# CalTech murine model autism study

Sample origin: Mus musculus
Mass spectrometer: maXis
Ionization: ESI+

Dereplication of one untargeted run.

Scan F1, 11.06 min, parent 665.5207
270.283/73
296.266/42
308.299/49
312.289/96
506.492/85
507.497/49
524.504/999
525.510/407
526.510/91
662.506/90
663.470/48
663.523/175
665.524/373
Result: Ion C35H74N2O7P+, likely [M+H]+ of C35H73N2O7P; structure open. Class: Organic phosphoric acids and derivatives.

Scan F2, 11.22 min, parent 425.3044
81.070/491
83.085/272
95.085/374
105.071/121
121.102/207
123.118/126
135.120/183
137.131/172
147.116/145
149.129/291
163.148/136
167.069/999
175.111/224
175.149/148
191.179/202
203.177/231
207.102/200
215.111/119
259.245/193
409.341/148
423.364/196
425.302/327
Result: The ion is C28H41O3+. Class: Prenol lipids.
Ranked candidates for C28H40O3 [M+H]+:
  COC1=CC(=O)C(C)=C(CC=C(C)CCC=C(C)CCC=C(C)CCC=C(C)C)C1=O (0.26)
  something else (0.74)

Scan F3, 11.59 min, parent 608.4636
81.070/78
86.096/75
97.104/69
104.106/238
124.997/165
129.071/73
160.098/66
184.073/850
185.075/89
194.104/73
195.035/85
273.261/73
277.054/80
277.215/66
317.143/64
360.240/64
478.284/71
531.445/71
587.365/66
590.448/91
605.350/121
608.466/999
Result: [M+H]+ of LPC 24:0, C32H66NO7P (rule-based lipid annotation).

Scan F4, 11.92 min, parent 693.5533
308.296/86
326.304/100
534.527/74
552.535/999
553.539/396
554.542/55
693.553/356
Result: Lipid PE-Cer 35:0;O3 (C37H77N2O7P, [M+H]+); chains and positions are not fixed.

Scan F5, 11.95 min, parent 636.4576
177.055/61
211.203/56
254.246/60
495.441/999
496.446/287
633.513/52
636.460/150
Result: Lipid: PE 28:0 (C33H66NO8P, [M+H]+).

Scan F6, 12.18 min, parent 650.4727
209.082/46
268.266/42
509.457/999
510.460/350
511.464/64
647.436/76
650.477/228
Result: Fragments are those of a phosphatidylethanolamine. Mass fits PE 29:0, C34H68NO8P, as [M+H]+.

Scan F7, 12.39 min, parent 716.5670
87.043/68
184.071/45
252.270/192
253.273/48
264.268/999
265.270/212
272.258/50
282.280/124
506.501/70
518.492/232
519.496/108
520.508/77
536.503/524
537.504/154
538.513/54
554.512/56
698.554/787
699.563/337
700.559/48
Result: Ion C40H78NO9+, likely [M+H]+ of C40H77NO9; structure open.

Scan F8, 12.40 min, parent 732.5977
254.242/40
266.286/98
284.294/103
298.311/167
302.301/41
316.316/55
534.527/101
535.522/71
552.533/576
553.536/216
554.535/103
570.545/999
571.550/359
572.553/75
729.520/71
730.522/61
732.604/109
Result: Ion C41H82NO9+, likely [M+H]+ of C41H81NO9; structure open. Class: Sphingolipids.

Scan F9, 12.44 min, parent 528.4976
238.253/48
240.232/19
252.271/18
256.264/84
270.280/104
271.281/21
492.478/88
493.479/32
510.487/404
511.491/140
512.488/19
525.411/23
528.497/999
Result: Ion C32H66NO4+, likely [M+H]+ of C32H65NO4; structure open.

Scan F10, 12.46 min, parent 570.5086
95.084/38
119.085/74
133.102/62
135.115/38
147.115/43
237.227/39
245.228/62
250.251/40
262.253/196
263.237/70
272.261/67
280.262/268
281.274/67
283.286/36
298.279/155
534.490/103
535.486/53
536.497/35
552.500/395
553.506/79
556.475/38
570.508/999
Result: Ion C34H68NO5+, likely [M+H]+ of C34H67NO5; structure open.

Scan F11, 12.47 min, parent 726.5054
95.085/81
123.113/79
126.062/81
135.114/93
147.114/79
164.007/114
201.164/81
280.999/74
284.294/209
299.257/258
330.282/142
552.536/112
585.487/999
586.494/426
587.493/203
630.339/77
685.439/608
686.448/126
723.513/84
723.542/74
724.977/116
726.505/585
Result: Level 3: PE 35:4 | C40H72NO8P | [M+H]+.

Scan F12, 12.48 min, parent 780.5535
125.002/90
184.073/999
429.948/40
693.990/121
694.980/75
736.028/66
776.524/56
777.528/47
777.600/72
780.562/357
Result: Fragments are those of a phosphatidylcholine. Mass fits PC 36:5, C44H78NO8P, as [M+H]+. Sum composition; the individual chains are not resolved.

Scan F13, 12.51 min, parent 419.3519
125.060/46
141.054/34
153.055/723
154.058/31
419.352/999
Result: Ion C27H47O3+, likely [M+H]+ of C27H46O3; structure open.
Ranked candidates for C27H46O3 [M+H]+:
  CCCCCCCCCCCCCCCCCCCCC1=CC(=O)C=C(OC)C1=O (in silico) (0.08)
  COc1c(O)cc(O)cc1CCC(C)CCCC(C)CCCC(C)CCC=C(C)C (0.04)
  something else (0.88)

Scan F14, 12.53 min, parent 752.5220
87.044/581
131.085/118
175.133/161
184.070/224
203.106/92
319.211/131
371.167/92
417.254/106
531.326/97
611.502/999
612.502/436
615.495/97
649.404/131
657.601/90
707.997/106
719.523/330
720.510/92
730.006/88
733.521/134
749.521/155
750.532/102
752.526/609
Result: The ion is C42H75NO8P+. Class: Glycerophospholipids.

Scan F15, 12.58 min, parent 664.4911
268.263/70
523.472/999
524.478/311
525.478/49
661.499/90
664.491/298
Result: phosphatidylethanolamine; PE 30:0; C35H70NO8P; [M+H]+.

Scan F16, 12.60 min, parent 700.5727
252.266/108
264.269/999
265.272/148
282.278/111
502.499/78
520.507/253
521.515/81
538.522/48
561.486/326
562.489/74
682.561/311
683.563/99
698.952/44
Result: Lipid: HexCer 18:1;O2/16:0 (C40H77NO8, [M+H]+). Double-bond positions are not determined.

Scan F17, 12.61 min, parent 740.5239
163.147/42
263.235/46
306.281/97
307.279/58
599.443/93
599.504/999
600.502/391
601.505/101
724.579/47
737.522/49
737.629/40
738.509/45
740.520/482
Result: Fragments are those of a phosphatidylethanolamine. Mass fits PE 36:4, C41H74NO8P, as [M+H]+.

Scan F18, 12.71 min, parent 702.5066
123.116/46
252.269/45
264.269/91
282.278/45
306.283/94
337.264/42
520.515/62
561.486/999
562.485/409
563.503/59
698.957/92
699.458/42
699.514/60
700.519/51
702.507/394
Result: Lipid: PE 33:2 (C38H72NO8P, [M+H]+). Only the total of carbons and double bonds is known.

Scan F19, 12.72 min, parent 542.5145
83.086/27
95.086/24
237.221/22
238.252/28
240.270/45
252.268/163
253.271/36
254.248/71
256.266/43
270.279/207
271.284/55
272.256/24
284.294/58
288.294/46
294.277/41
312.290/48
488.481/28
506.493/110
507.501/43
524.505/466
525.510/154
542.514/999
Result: Ion C33H68NO4+, likely [M+H]+ of C33H67NO4; structure open.

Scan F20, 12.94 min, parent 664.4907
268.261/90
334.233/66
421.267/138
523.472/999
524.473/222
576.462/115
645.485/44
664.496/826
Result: PE 30:0, C35H70NO8P, [M+H]+; phosphatidylethanolamine by its class-specific fragments.
